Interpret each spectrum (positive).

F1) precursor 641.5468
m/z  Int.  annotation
115.0866  100.00  C5H11N2O+
116.0706  14.25  C5H10NO2+
141.0657  5.07  C6H9N2O2+
349.2858  16.96  C21H37N2O2+
367.2964  7.16  C21H39N2O3+
385.3065  20.70  C21H41N2O4+
641.5472  36.91  C37H73N2O6+ (precursor)
Identity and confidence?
Ion C37H73N2O6+, likely [M+H]+ of C37H72N2O6; structure open. Class: Carboxylic acids and derivatives. Confidence 0.99. Retention time: 19.6 min.

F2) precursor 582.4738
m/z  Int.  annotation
81.0700  10.10  C6H9+
102.0915  28.27  C5H12NO+
123.1169  24.58  C9H15+
311.2941  57.52  C20H39O2+
368.3524  100.00  C23H46NO2+
582.4725  48.78  C34H64NO6+ (precursor)
Annotation?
Composition C34H64NO6+; not identified further. Confidence 0.93. Retention time: 18.6 min.

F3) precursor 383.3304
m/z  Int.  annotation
81.0700  10.10  C6H9+
95.0856  7.76  C7H11+
97.0648  4.19  C6H9O+
107.0857  2.33  C8H11+
109.1013  2.41  C8H13+
121.1009  2.01  C9H13+
135.1166  5.84  C10H15+
149.1317  1.89  C11H17+
161.0964  5.52  C11H13O+
163.1110  2.66  C11H15O+
163.1483  9.36  C12H19+
175.1116  6.56  C12H15O+
247.2421  13.01  C18H31+ (C9H12O lost)
383.3307  100.00  C27H43O+ (precursor)
Best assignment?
Ion C27H43O+, likely [M+H]+ of C27H42O; structure open. Class: Steroids and steroid derivatives. Confidence 0.79. Retention time: 21.5 min.
Chance of each structure for C27H42O [M+H]+: 3,5-cholestadien-7-one, CC(C)CCCC(C)C1CCC2C3C(=O)C=C4C=CCCC4(C)C3CCC12C 20%; CC(C)CCCC(C)C1CCC2C3=CC=C4CC(=O)CCC4(C)C3CCC21C 18%; not listed 62%

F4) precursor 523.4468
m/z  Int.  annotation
98.0966  2.64  C6H12N+
164.9617  1.11
292.2458  1.41
355.3405  2.76
358.4236  1.27
377.3887  2.62  C25H49N2+ (C6H10O4 lost)
405.3841  18.70  C26H49N2O+ (C5H10O3 lost)
433.3792  7.14  C27H49N2O2+ (C4H10O2 lost)
451.3878  12.66  C27H51N2O3+ (C4H8O lost)
505.4361  27.37  C31H57N2O3+ (H2O lost)
523.4468  100.00  C31H59N2O4+ (precursor)
Best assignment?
Best ion formula, uncertain: C31H59N2O4+. Confidence 0.59. Retention time: 18.9 min.

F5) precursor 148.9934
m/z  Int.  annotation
80.8862  8.82
107.9668  100.00  C2H3ClNS+ (C2H3N lost)
108.0562  14.57
128.1582  11.27
Which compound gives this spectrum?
Composition C4H6ClN2S+; not identified further. Class: Azoles. Confidence 0.93. Retention time: 21.0 min.

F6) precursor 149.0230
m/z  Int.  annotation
80.9479  2.66
93.0336  1.85  C6H5O+ (C2O2 lost)
105.0335  2.05  C7H5O+ (CO2 lost)
107.9666  10.17
108.0556  1.39
121.0284  21.15  C7H5O2+ (CO lost)
149.0234  100.00  C8H5O3+ (precursor)
Annotation?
Composition C8H5O3+; not identified further. Confidence 1.00. Retention time: 20.1 min.

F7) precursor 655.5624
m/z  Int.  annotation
113.0709  5.69  C5H9N2O+
115.0866  100.00  C5H11N2O+
128.0710  7.25  C6H10NO2+
130.0866  35.69  C6H12NO2+
141.0658  5.71  C6H9N2O2+
147.1125  5.78  C6H15N2O2+
349.2855  16.37  C21H37N2O2+
381.3146  8.37
382.2928  11.14
385.3049  13.24  C21H41N2O4+
399.3250  22.74
417.3332  12.48  C22H45N2O5+
637.5507  13.33  C38H73N2O5+ (H2O lost)
655.5604  83.79  C38H75N2O6+ (precursor)
What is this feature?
Ion C38H75N2O6+, likely [M+H]+ of C38H74N2O6; structure open. Class: Carboxylic acids and derivatives. Confidence 0.97. Retention time: 19.9 min.

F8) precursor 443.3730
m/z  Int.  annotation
81.0701  4.66  C6H9+
83.0494  14.00  C5H7O+
87.0442  4.14  C4H7O2+
95.0492  9.10  C6H7O+
101.0599  9.77  C5H9O2+
111.0441  27.95  C6H7O2+
129.0547  100.00  C6H9O3+
141.0910  90.72  C8H13O2+
183.1017  13.87  C10H15O3+
201.1124  13.99  C10H17O4+
425.3620  4.45  C26H49O4+ (H2O lost)
What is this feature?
Ion C26H51O5+, likely [M+H]+ of C26H50O5; structure open. Class: Fatty Acyls. Confidence 0.98. Retention time: 20.4 min.

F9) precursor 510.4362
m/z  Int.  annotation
85.1013  15.16  C6H13+
89.0598  100.00
133.0860  52.15
177.1120  11.48
283.1754  16.38  C12H27O7+
299.2938  5.51
493.4097  16.71  C27H57O7+ (NH3 lost)
Which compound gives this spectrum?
Ion C27H60NO7+, likely [M+NH4]+ of C27H56O7; structure open. Class: Organooxygen compounds. Confidence 0.98. Retention time: 19.2 min.
Chance of each structure for C27H56O7 [M+NH4]+: CCCCCCCCCCCCCCCOCCOCCOCCOCCOCCOCCO 50%; not listed 50%

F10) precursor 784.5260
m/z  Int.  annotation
81.0701  13.93  C6H9+
83.0856  9.62  C6H11+
85.1013  13.16  C6H13+
95.0856  27.88  C7H11+
97.1013  7.57  C7H13+
109.1011  14.62  C8H13+
123.1168  8.07  C9H15+
211.2049  9.92  C14H27O+
239.2374  7.28  C16H31O+
285.2422  100.00  C17H33O3+
313.2732  97.71  C19H37O3+
511.2580  7.92  C23H43O10S+
523.4721  73.44  C33H63O4+
539.2886  14.22  C25H47O10S+
What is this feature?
sulfoquinovosyldiacylglycerol; SQDG 14:0_16:0; C39H74O12S; [M+NH4]+. Retention time: 19.1 min.

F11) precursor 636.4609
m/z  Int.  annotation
81.0701  8.54  C6H9+
83.0858  6.56  C6H11+
85.1014  9.59  C6H13+
95.0856  20.35  C7H11+
97.1012  4.99  C7H13+
109.1013  12.24  C8H13+
123.1165  4.72  C9H15+
495.4412  100.00  C31H59O4+ (C2H8NO4P lost)
Best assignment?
Fragments are those of a phosphatidylethanolamine. Mass fits PE 28:0, C33H66NO8P, as [M+H]+. Retention time: 19.3 min.

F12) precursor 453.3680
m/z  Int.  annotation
294.3154  10.16  C20H40N+ (C6H9NO4 lost)
296.3310  84.96  C20H42N+ (C6H7NO4 lost)
296.3644  3.45
323.3420  52.83  C21H43N2+ (C5H6O4 lost)
384.3124  8.50  C22H42NO4+ (C4H7N lost)
435.3605  4.29  C26H47N2O3+ (H2O lost)
453.3693  100.00  C26H49N2O4+ (precursor)
Best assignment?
Best ion formula, uncertain: C26H49N2O4+. Confidence 0.58. Retention time: 20.7 min.

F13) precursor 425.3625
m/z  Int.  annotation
81.0701  7.12  C6H9+
83.0493  4.31  C5H7O+
101.0598  10.13  C5H9O2+
111.0441  19.32  C6H7O2+
129.0546  37.67  C6H9O3+
141.0910  100.00  C8H13O2+
183.1020  13.94  C10H15O3+
201.1122  6.87  C10H17O4+
425.3637  5.38  C26H49O4+ (precursor)
What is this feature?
Ion C26H49O4+, likely [M+H]+ of C26H48O4; structure open. Class: Fatty Acyls. Confidence 0.75. Retention time: 20.4 min.

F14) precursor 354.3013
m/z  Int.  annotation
84.0446  97.31  C4H6NO+
103.0753  26.68  C5H11O2+
130.0499  100.00  C5H8NO3+
354.2999  48.12  C21H40NO3+ (precursor)
Which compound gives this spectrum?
Ion C21H40NO3+, likely [M+H]+ of C21H39NO3; structure open. Class: Carboxylic acids and derivatives. Confidence 0.94. Retention time: 19.5 min.
Chance of each structure for C21H39NO3 [M+H]+: hexadecyl (2S)-5-oxopyrrolidine-2-carboxylate, CCCCCCCCCCCCCCCCOC(=O)C1CCC(=O)N1 48%; not listed 52%

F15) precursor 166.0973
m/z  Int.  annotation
124.0870  100.00  C6H10N3+ (C2H2O lost)
125.0708  12.95  C6H9N2O+ (C2H3N lost)
125.0820  21.92
149.0821  4.11
166.0973  54.05  C8H12N3O+ (precursor)
Which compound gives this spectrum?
Ion C8H12N3O+, likely [M+H]+ of C8H11N3O; structure open. Confidence 0.89. Retention time: 22.5 min.
Chance of each structure for C8H11N3O [M+H]+: N-(2,5-dimethylpyrimidin-4-yl)acetamide, CC(=O)Nc1nc(C)ncc1C (in silico) 9%; CC(=O)Nc1cnc(C)nc1C (in silico) 4%; CC(=O)Nc1nc(C)cnc1C (in silico) 4%; not listed 83%

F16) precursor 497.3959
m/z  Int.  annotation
138.0547  4.73  C7H8NO2+
294.3162  8.17  C20H40N+
323.3419  100.00  C21H43N2+ (C7H10O5 lost)
479.3834  12.73  C28H51N2O4+ (H2O lost)
497.3978  22.07  C28H53N2O5+ (precursor)
What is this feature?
Ion C28H53N2O5+; neutral C28H52N2O5, RDBE 4; structure open. Retention time: 19.7 min.

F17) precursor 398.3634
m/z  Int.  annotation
81.0701  8.06  C6H9+
83.0857  23.55  C6H11+
95.0853  15.50  C7H11+
97.0644  6.43  C6H9O+
97.1010  31.57  C7H13+
107.0856  14.84  C8H11+
109.1013  7.39  C8H13+
114.0911  4.87  C6H12NO+
117.9991  4.51
121.1006  6.71  C9H13+
163.1482  32.98  C12H19+
181.1588  76.03  C12H21O+
198.1851  100.00  C12H24NO+
216.1959  30.83  C12H26NO2+ (C12H22O lost)
What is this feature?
Ion C24H48NO3+, likely [M+H]+ of C24H47NO3; structure open. Class: Fatty Acyls. Confidence 0.99. Retention time: 20.0 min.
Chance of each structure for C24H47NO3 [M+H]+: 12-(dodecanoylamino)dodecanoic acid, CCCCCCCCCCCC(=O)NCCCCCCCCCCCC(=O)O 13%; CCCCCCCCCCCC(=O)OC(CCCCCCCCC)CC(N)=O (in silico) 8%; not listed 79%

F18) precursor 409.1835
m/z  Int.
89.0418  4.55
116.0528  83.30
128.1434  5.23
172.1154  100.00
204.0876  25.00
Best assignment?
No annotation. Retention time: 19.7 min.

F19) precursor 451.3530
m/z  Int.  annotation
112.0757  9.73  C6H10NO+
153.1022  8.46  C8H13N2O+
335.3414  35.30  C22H43N2+ (C4H4O4 lost)
363.3375  37.50  C23H43N2O+ (C3H4O3 lost)
391.3320  100.00  C24H43N2O2+ (C2H4O2 lost)
423.3581  9.84  C25H47N2O3+ (CO lost)
451.3556  12.43  C26H47N2O4+ (precursor)
Best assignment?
Composition C26H47N2O4+; not identified further. Class: Carboxylic acids and derivatives. Confidence 0.95. Retention time: 19.5 min.

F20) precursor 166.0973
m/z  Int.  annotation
124.0869  100.00  C6H10N3+ (C2H2O lost)
125.0709  12.90  C6H9N2O+ (C2H3N lost)
125.0820  22.14
148.0869  6.42  C8H10N3+ (H2O lost)
149.0822  4.39
166.0972  66.70  C8H12N3O+ (precursor)
Annotation?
Ion C8H12N3O+, likely [M+H]+ of C8H11N3O; structure open. Confidence 0.88. Retention time: 22.9 min.
Chance of each structure for C8H11N3O [M+H]+: N-(2,5-dimethylpyrimidin-4-yl)acetamide, CC(=O)Nc1nc(C)ncc1C (in silico) 9%; CC(=O)Nc1cnc(C)nc1C (in silico) 4%; CC(=O)Nc1nc(C)cnc1C (in silico) 4%; not listed 83%

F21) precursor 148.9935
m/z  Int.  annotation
80.9482  16.74
107.9670  100.00  C2H3ClNS+ (C2H3N lost)
108.0558  11.56
Which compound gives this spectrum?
Composition C4H6ClN2S+; not identified further. Class: Azoles. Confidence 0.96. Retention time: 20.4 min.

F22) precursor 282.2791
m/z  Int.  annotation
81.0702  13.21  C6H9+
83.0857  34.79  C6H11+ (C12H25NO lost)
85.1013  9.22  C6H13+ (C12H23NO lost)
90.9768  12.05
95.0857  28.86  C7H11+ (C11H25NO lost)
97.1013  44.07  C7H13+ (C11H23NO lost)
100.0757  9.92  C5H10NO+ (C13H26 lost)
109.1014  11.83  C8H13+ (C10H23NO lost)
111.1170  10.87  C8H15+ (C10H21NO lost)
121.1012  21.79  C9H13+ (C9H23NO lost)
135.1173  10.94  C10H15+ (C8H21NO lost)
247.2426  35.35  C18H31+ (H2O + NH3 lost)
265.2524  33.86  C18H33O+ (NH3 lost)
282.2791  100.00  C18H36NO+ (precursor)
Identity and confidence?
C18H35NO, [M+H]+: FA 18:1 amide or an isomer (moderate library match). Belongs to fatty acid amide. Retention time: 18.8 min.

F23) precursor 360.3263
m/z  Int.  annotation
105.0699  100.00  C8H9+
122.0964  70.65  C8H12N+
360.3261  80.47  C24H42NO+ (precursor)
Best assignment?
Ion C24H42NO+, likely [M+H]+ of C24H41NO; structure open. Class: Fatty Acyls. Confidence 1.00. Retention time: 19.8 min.
Chance of each structure for C24H41NO [M+H]+: C16 0 N-Acyl 2-phenylethylamine, CCCCCCCCCCCCCCCC(=O)NCCc1ccccc1 30%; not listed 70%

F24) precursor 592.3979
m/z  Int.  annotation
81.0701  8.58  C6H9+
95.0857  10.25  C7H11+
109.1012  11.87  C8H13+
127.1120  16.09  C8H15O+
135.1169  10.17  C10H15+
451.3785  100.00  C28H51O4+ (C2H8NO4P lost)
Identity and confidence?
Level 3: PE 25:1 | C30H58NO8P | [M+H]+. Retention time: 18.8 min.

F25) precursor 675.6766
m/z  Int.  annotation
81.0700  18.03  C6H9+
83.0857  20.00  C6H11+
95.0856  16.06  C7H11+
97.1012  29.20  C7H13+
109.1013  12.24  C8H13+
111.0806  9.11  C7H11O+
111.1168  17.77  C8H15+
114.0915  11.77  C6H12NO+
121.1012  13.82  C9H13+
135.1166  13.51  C10H15+
149.1328  10.56  C11H17+
303.3047  18.02  C22H39+
321.3157  28.52  C22H41O+
338.3413  100.00  C22H44NO+
Best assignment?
Composition C44H87N2O2+; not identified further. Class: Fatty Acyls. Confidence 0.99. Retention time: 20.4 min.

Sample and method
Sample origin: Serratia plymuthica
MS platform: Q-Exactive
Preparation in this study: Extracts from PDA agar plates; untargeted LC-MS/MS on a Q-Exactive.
Treatment: monoculture
Medium: PDA agar
Dataset: Fusarium - Serratia Interaction
